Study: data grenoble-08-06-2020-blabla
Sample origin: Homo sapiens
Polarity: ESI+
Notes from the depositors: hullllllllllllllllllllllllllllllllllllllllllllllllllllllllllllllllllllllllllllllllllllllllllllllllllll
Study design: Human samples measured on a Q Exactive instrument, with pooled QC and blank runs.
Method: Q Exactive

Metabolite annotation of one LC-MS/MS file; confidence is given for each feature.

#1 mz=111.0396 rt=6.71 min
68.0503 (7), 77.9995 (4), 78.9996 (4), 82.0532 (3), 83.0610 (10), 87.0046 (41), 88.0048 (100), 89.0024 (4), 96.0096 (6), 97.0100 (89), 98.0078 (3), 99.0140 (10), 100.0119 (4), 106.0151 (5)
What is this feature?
Unassigned.

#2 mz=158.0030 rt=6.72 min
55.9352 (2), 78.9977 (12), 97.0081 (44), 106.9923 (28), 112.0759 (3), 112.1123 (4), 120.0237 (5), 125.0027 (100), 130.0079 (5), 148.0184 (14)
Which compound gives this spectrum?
No annotation.

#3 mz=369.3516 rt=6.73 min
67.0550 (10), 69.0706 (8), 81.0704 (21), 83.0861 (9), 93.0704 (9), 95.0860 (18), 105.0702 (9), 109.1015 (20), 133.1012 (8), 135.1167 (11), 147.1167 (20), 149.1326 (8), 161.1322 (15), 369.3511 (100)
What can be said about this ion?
Composition C27H45+; not identified further. Estimated probability 1.00.
Fragment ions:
  67.0550 C5H7+
  69.0706 C5H9+
  81.0704 C6H9+
  83.0861 C6H11+
  93.0704 C7H9+
  95.0860 C7H11+
  105.0702 C8H9+
  109.1015 C8H13+
  133.1012 C10H13+
  135.1167 C10H15+
  147.1167 C11H15+
  149.1326 C11H17+
  161.1322 C12H17+
  369.3511 C27H45+ precursor
Chance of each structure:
  Cholestan-3-One, CC(C)CCCC(C)C1CCC2C3CCC4CC(=O)CCC4(C)C3CCC12C as [M+H-H2O]+ 0.18
  5-beta-cholestan-3-beta,6-beta-diol, CC(C)CCCC(C)C1CCC2C3CC(O)C4CC(O)CCC4(C)C3CCC12C as [M+H-2H2O]+ 0.07
  5beta-cholestane-3alpha,7alpha-diol, CC(C)CCCC(C)C1CCC2C3C(O)CC4CC(O)CCC4(C)C3CCC12C as [M+H-2H2O]+ 0.06
  5alpha-Hydroxycholesterol, CC(C)CCCC(C)C1CCC2C3CCC4(O)CC(O)CCC4(C)C3CCC12C as [M+H-2H2O]+ 0.06
  CC(C)CCCC(C)C1CCC2C3CCC4CC(O)CC(O)C4(C)C3CCC12C as [M+H-2H2O]+ 0.05
  not listed 0.58

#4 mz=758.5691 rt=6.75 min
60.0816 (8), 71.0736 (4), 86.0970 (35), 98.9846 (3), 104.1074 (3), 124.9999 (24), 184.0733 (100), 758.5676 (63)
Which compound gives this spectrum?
Fragments are those of a phosphatidylcholine. Mass fits PC 34:2, C42H80NO8P, as [M+H]+.
Fragment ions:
  60.0816 C3H10N+
  86.0970 C5H12N+
  124.9999 C2H6O4P+
  184.0733 C5H15NO4P+
  758.5676 C42H81NO8P+ precursor

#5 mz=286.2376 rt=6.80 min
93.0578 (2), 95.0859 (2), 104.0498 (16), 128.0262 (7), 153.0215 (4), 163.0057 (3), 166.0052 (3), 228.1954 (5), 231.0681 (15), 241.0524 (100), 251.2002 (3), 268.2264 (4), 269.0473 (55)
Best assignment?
Unknown.

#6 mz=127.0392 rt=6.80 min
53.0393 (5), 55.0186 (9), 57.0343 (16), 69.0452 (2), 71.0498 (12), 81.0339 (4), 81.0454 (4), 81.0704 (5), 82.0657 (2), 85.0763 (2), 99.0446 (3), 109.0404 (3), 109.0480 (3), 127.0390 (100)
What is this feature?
Composition C6H7O3+; not identified further. Estimated probability 1.00.
Fragment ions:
  53.0393 C4H5+ loss of C2H2O3
  55.0186 C3H3O+ loss of C3H4O2
  57.0343 C3H5O+ loss of C3H2O2
  71.0498 C4H7O+ loss of C2O2
  81.0339 C5H5O+ loss of CH2O2
  99.0446 C5H7O2+ loss of CO
  127.0390 C6H7O3+ precursor

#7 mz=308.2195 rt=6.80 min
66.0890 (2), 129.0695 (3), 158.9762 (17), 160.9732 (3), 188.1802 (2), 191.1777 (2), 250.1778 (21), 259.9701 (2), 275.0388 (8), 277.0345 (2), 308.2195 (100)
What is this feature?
No annotation.

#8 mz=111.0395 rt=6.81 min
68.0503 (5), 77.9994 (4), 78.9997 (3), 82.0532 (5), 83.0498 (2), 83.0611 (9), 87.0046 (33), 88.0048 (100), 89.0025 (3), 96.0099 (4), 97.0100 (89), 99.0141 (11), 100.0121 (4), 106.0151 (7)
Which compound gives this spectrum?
No annotation.

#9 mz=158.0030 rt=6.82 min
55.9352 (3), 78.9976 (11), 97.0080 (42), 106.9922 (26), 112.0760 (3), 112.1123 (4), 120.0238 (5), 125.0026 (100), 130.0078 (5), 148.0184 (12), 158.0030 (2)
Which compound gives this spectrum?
Not annotated.

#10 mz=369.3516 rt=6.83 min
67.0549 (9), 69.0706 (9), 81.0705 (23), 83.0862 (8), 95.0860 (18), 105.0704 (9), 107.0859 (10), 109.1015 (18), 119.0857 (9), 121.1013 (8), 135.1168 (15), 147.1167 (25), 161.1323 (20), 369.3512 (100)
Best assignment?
Composition C27H45+; not identified further. Estimated probability 1.00.
Fragment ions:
  67.0549 C5H7+
  69.0706 C5H9+
  81.0705 C6H9+
  83.0862 C6H11+
  95.0860 C7H11+
  105.0704 C8H9+
  107.0859 C8H11+
  109.1015 C8H13+
  119.0857 C9H11+
  121.1013 C9H13+
  135.1168 C10H15+
  147.1167 C11H15+
  161.1323 C12H17+
  369.3512 C27H45+ precursor
Chance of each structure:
  Cholestan-3-One, CC(C)CCCC(C)C1CCC2C3CCC4CC(=O)CCC4(C)C3CCC12C as [M+H-H2O]+ 0.18
  5-beta-cholestan-3-beta,6-beta-diol, CC(C)CCCC(C)C1CCC2C3CC(O)C4CC(O)CCC4(C)C3CCC12C as [M+H-2H2O]+ 0.07
  5beta-cholestane-3alpha,7alpha-diol, CC(C)CCCC(C)C1CCC2C3C(O)CC4CC(O)CCC4(C)C3CCC12C as [M+H-2H2O]+ 0.06
  5alpha-Hydroxycholesterol, CC(C)CCCC(C)C1CCC2C3CCC4(O)CC(O)CCC4(C)C3CCC12C as [M+H-2H2O]+ 0.06
  CC(C)CCCC(C)C1CCC2C3CCC4CC(O)CC(O)C4(C)C3CCC12C as [M+H-2H2O]+ 0.05
  not listed 0.58

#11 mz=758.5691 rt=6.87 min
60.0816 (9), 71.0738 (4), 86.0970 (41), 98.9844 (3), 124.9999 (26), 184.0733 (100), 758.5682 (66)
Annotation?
Fragments are those of a phosphatidylcholine. Mass fits PC 34:2, C42H80NO8P, as [M+H]+.
Fragment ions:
  60.0816 C3H10N+
  86.0970 C5H12N+
  124.9999 C2H6O4P+
  184.0733 C5H15NO4P+
  758.5682 C42H81NO8P+ precursor

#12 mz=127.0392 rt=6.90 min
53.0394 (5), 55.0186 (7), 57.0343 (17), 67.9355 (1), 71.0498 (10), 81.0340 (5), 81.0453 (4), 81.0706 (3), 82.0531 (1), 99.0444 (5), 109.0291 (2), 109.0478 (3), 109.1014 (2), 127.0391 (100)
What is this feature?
Composition C6H7O3+; not identified further. Estimated probability 1.00.
Fragment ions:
  53.0394 C4H5+ loss of C2H2O3
  55.0186 C3H3O+ loss of C3H4O2
  57.0343 C3H5O+ loss of C3H2O2
  71.0498 C4H7O+ loss of C2O2
  81.0340 C5H5O+ loss of CH2O2
  99.0444 C5H7O2+ loss of CO
  109.0291 C6H5O2+ loss of H2O
  127.0391 C6H7O3+ precursor

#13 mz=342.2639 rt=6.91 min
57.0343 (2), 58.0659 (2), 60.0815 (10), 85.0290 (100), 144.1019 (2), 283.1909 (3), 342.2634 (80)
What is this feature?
Level 3: CAR 12:1 | C19H35NO4 | [M+H]+.
Fragment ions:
  60.0815 C3H10N+
  85.0290 C4H5O2+
  342.2634 C19H36NO4+ precursor

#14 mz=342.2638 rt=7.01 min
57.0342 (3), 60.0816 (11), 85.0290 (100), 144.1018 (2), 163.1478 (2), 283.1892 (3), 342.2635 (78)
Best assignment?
Tentative: CAR 12:1 (C19H36NO4, [M]+). Double-bond position and branching are not determined.
Fragment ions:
  60.0816 C3H10N+
  85.0290 C4H5O2+
  144.1018 C7H14NO2+
  163.1478 C12H19+
  342.2635 C19H36NO4+ precursor

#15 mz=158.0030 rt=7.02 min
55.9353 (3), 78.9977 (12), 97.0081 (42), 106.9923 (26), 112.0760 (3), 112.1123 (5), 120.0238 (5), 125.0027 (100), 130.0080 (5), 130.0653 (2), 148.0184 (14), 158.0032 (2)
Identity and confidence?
Not annotated.

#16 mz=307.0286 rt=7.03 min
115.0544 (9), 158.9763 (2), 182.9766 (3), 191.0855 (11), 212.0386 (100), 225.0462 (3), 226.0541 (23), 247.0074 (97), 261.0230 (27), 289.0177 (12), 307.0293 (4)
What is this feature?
Likely formula C16H12Cl2O2 ([M+H]+, ion C16H13Cl2O2+). Estimated probability 0.95.
Fragment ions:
  115.0544 C9H7+
  191.0855 C15H11+
  212.0386 C14H9Cl+•
  247.0074 C14H9Cl2+ loss of C2H4O2
  307.0293 C16H13Cl2O2+ precursor

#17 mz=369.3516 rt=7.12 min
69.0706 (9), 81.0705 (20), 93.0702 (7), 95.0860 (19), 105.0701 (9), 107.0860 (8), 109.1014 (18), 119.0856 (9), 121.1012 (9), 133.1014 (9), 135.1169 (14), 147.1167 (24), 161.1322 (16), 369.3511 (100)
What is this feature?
Composition C27H45+; not identified further. Estimated probability 1.00.
Fragment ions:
  69.0706 C5H9+
  81.0705 C6H9+
  93.0702 C7H9+
  95.0860 C7H11+
  105.0701 C8H9+
  107.0860 C8H11+
  109.1014 C8H13+
  119.0856 C9H11+
  121.1012 C9H13+
  133.1014 C10H13+
  135.1169 C10H15+
  147.1167 C11H15+
  161.1322 C12H17+
  369.3511 C27H45+ precursor
Chance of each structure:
  Cholestan-3-One, CC(C)CCCC(C)C1CCC2C3CCC4CC(=O)CCC4(C)C3CCC12C as [M+H-H2O]+ 0.18
  5-beta-cholestan-3-beta,6-beta-diol, CC(C)CCCC(C)C1CCC2C3CC(O)C4CC(O)CCC4(C)C3CCC12C as [M+H-2H2O]+ 0.07
  5beta-cholestane-3alpha,7alpha-diol, CC(C)CCCC(C)C1CCC2C3C(O)CC4CC(O)CCC4(C)C3CCC12C as [M+H-2H2O]+ 0.06
  5alpha-Hydroxycholesterol, CC(C)CCCC(C)C1CCC2C3CCC4(O)CC(O)CCC4(C)C3CCC12C as [M+H-2H2O]+ 0.06
  CC(C)CCCC(C)C1CCC2C3CCC4CC(O)CC(O)C4(C)C3CCC12C as [M+H-2H2O]+ 0.05
  not listed 0.58

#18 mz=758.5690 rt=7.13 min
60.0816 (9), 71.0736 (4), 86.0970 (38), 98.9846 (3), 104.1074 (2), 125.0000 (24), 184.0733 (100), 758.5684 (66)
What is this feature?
Lipid: PC 34:2 (C42H80NO8P, [M+H]+).
Fragment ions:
  60.0816 C3H10N+
  86.0970 C5H12N+
  125.0000 C2H6O4P+
  184.0733 C5H15NO4P+
  758.5684 C42H81NO8P+ precursor

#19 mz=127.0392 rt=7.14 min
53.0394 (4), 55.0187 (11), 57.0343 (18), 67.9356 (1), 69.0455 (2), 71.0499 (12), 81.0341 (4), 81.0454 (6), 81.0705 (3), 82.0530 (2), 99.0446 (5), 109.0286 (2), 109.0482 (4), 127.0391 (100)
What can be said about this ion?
Composition C6H7O3+; not identified further. Estimated probability 1.00.
Fragment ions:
  53.0394 C4H5+ loss of C2H2O3
  55.0187 C3H3O+ loss of C3H4O2
  57.0343 C3H5O+ loss of C3H2O2
  71.0499 C4H7O+ loss of C2O2
  81.0341 C5H5O+ loss of CH2O2
  99.0446 C5H7O2+ loss of CO
  109.0286 C6H5O2+ loss of H2O
  127.0391 C6H7O3+ precursor

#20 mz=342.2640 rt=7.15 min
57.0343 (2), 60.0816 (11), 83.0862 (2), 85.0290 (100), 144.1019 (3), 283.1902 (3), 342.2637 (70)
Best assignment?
acylcarnitine; CAR 12:1; C19H35NO4; [M+H]+.
Fragment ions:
  60.0816 C3H10N+
  85.0290 C4H5O2+
  342.2637 C19H36NO4+ precursor

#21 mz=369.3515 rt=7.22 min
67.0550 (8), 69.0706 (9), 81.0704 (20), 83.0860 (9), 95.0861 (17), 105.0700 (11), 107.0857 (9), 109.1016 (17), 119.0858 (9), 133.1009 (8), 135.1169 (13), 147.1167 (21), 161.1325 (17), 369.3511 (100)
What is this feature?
Composition C27H45+; not identified further. Estimated probability 1.00.
Fragment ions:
  67.0550 C5H7+
  69.0706 C5H9+
  81.0704 C6H9+
  83.0860 C6H11+
  95.0861 C7H11+
  105.0700 C8H9+
  107.0857 C8H11+
  109.1016 C8H13+
  119.0858 C9H11+
  133.1009 C10H13+
  135.1169 C10H15+
  147.1167 C11H15+
  161.1325 C12H17+
  369.3511 C27H45+ precursor
Chance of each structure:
  Cholestan-3-One, CC(C)CCCC(C)C1CCC2C3CCC4CC(=O)CCC4(C)C3CCC12C as [M+H-H2O]+ 0.18
  5-beta-cholestan-3-beta,6-beta-diol, CC(C)CCCC(C)C1CCC2C3CC(O)C4CC(O)CCC4(C)C3CCC12C as [M+H-2H2O]+ 0.07
  5beta-cholestane-3alpha,7alpha-diol, CC(C)CCCC(C)C1CCC2C3C(O)CC4CC(O)CCC4(C)C3CCC12C as [M+H-2H2O]+ 0.06
  5alpha-Hydroxycholesterol, CC(C)CCCC(C)C1CCC2C3CCC4(O)CC(O)CCC4(C)C3CCC12C as [M+H-2H2O]+ 0.06
  CC(C)CCCC(C)C1CCC2C3CCC4CC(O)CC(O)C4(C)C3CCC12C as [M+H-2H2O]+ 0.05
  not listed 0.58

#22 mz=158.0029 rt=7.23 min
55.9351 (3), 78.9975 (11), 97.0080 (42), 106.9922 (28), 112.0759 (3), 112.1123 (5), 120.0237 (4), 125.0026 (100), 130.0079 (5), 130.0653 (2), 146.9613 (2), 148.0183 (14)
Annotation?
Unknown.

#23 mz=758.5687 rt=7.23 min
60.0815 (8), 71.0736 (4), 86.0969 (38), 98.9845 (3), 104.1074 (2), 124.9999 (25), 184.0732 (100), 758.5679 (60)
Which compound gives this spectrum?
phosphatidylcholine; PC 34:2; C42H80NO8P; [M+H]+. Only the total of carbons and double bonds is known.
Fragment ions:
  60.0815 C3H10N+
  86.0969 C5H12N+
  124.9999 C2H6O4P+
  184.0732 C5H15NO4P+
  758.5679 C42H81NO8P+ precursor

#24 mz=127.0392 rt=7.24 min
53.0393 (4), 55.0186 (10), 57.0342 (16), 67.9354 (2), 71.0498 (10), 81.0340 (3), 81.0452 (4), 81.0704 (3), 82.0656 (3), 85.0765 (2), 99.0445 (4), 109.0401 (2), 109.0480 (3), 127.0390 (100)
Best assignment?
Composition C6H7O3+; not identified further. Estimated probability 1.00.
Fragment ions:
  53.0393 C4H5+ loss of C2H2O3
  55.0186 C3H3O+ loss of C3H4O2
  57.0342 C3H5O+ loss of C3H2O2
  71.0498 C4H7O+ loss of C2O2
  81.0340 C5H5O+ loss of CH2O2
  99.0445 C5H7O2+ loss of CO
  127.0390 C6H7O3+ precursor

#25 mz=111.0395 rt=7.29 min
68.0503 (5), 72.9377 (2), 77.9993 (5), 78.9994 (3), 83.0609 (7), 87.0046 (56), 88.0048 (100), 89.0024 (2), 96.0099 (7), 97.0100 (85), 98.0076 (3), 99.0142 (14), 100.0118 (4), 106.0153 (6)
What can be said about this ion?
Not annotated.

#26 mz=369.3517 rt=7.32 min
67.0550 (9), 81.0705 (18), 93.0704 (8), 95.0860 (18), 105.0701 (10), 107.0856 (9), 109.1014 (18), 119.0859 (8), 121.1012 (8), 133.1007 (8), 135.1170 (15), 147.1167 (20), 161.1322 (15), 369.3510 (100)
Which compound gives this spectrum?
Composition C27H45+; not identified further. Class: Steroids and steroid derivatives. Estimated probability 1.00.
Fragment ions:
  67.0550 C5H7+
  81.0705 C6H9+
  93.0704 C7H9+
  95.0860 C7H11+
  105.0701 C8H9+
  107.0856 C8H11+
  109.1014 C8H13+
  119.0859 C9H11+
  121.1012 C9H13+
  133.1007 C10H13+
  135.1170 C10H15+
  147.1167 C11H15+
  161.1322 C12H17+
  369.3510 C27H45+ precursor
Chance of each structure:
  Cholestan-3-One, CC(C)CCCC(C)C1CCC2C3CCC4CC(=O)CCC4(C)C3CCC12C as [M+H-H2O]+ 0.18
  5-beta-cholestan-3-beta,6-beta-diol, CC(C)CCCC(C)C1CCC2C3CC(O)C4CC(O)CCC4(C)C3CCC12C as [M+H-2H2O]+ 0.07
  5beta-cholestane-3alpha,7alpha-diol, CC(C)CCCC(C)C1CCC2C3C(O)CC4CC(O)CCC4(C)C3CCC12C as [M+H-2H2O]+ 0.06
  5alpha-Hydroxycholesterol, CC(C)CCCC(C)C1CCC2C3CCC4(O)CC(O)CCC4(C)C3CCC12C as [M+H-2H2O]+ 0.06
  CC(C)CCCC(C)C1CCC2C3CCC4CC(O)CC(O)C4(C)C3CCC12C as [M+H-2H2O]+ 0.05
  not listed 0.58

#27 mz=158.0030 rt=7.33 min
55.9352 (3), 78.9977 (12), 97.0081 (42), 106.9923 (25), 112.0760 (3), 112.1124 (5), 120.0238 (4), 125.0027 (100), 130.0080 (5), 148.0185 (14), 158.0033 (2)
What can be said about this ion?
Unknown.

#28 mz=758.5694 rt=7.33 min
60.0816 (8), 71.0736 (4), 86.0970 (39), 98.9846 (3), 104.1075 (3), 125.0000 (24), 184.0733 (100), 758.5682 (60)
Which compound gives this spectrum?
PC 34:2, C42H80NO8P, [M+H]+; phosphatidylcholine by its class-specific fragments.
Fragment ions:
  60.0816 C3H10N+
  86.0970 C5H12N+
  125.0000 C2H6O4P+
  184.0733 C5H15NO4P+
  758.5682 C42H81NO8P+ precursor

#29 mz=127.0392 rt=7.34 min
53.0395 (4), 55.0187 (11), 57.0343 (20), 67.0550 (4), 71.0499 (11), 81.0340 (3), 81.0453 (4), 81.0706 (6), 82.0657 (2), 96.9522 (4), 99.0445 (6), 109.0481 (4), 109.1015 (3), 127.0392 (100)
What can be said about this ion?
Composition C6H7O3+; not identified further. Estimated probability 1.00.
Fragment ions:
  53.0395 C4H5+ loss of C2H2O3
  55.0187 C3H3O+ loss of C3H4O2
  57.0343 C3H5O+ loss of C3H2O2
  71.0499 C4H7O+ loss of C2O2
  81.0340 C5H5O+ loss of CH2O2
  99.0445 C5H7O2+ loss of CO
  127.0392 C6H7O3+ precursor

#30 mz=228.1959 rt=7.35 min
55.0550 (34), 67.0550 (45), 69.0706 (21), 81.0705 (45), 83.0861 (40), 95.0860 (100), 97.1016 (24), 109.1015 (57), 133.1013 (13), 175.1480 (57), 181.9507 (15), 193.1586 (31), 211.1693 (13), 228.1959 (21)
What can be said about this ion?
Composition C13H26NO2+; not identified further. Class: Fatty Acyls. Estimated probability 1.00.
Fragment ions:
  55.0550 C4H7+
  67.0550 C5H7+
  69.0706 C5H9+
  81.0705 C6H9+
  83.0861 C6H11+
  95.0860 C7H11+
  97.1016 C7H13+
  109.1015 C8H13+
  133.1013 C10H13+ loss of C3H13NO2
  175.1480 C13H19+ loss of 2 H2O + NH3
  193.1586 C13H21O+ loss of H2O + NH3
  211.1693 C13H23O2+ loss of NH3
  228.1959 C13H26NO2+ precursor

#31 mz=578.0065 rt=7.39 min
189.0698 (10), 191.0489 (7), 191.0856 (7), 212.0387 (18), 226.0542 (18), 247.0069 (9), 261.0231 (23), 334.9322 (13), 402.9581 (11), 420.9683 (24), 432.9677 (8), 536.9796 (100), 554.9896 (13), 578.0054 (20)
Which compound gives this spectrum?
Unassigned.

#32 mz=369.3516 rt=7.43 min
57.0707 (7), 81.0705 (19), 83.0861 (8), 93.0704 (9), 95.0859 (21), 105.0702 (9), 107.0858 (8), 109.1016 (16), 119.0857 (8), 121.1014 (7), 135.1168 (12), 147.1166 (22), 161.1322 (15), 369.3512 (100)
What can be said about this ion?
Composition C27H45+; not identified further. Class: Steroids and steroid derivatives. Estimated probability 1.00.
Fragment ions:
  57.0707 C4H9+
  81.0705 C6H9+
  83.0861 C6H11+
  93.0704 C7H9+
  95.0859 C7H11+
  105.0702 C8H9+
  107.0858 C8H11+
  109.1016 C8H13+
  119.0857 C9H11+
  121.1014 C9H13+
  135.1168 C10H15+
  147.1166 C11H15+
  161.1322 C12H17+
  369.3512 C27H45+ precursor
Chance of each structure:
  Cholestan-3-One, CC(C)CCCC(C)C1CCC2C3CCC4CC(=O)CCC4(C)C3CCC12C as [M+H-H2O]+ 0.18
  5-beta-cholestan-3-beta,6-beta-diol, CC(C)CCCC(C)C1CCC2C3CC(O)C4CC(O)CCC4(C)C3CCC12C as [M+H-2H2O]+ 0.07
  5beta-cholestane-3alpha,7alpha-diol, CC(C)CCCC(C)C1CCC2C3C(O)CC4CC(O)CCC4(C)C3CCC12C as [M+H-2H2O]+ 0.06
  5alpha-Hydroxycholesterol, CC(C)CCCC(C)C1CCC2C3CCC4(O)CC(O)CCC4(C)C3CCC12C as [M+H-2H2O]+ 0.06
  CC(C)CCCC(C)C1CCC2C3CCC4CC(O)CC(O)C4(C)C3CCC12C as [M+H-2H2O]+ 0.05
  not listed 0.58

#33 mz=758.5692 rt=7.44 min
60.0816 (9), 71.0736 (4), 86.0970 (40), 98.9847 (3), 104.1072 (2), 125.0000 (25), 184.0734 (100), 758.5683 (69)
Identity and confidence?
PC 34:2, C42H80NO8P, [M+H]+; phosphatidylcholine by its class-specific fragments.
Fragment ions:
  60.0816 C3H10N+
  86.0970 C5H12N+
  125.0000 C2H6O4P+
  184.0734 C5H15NO4P+
  758.5683 C42H81NO8P+ precursor
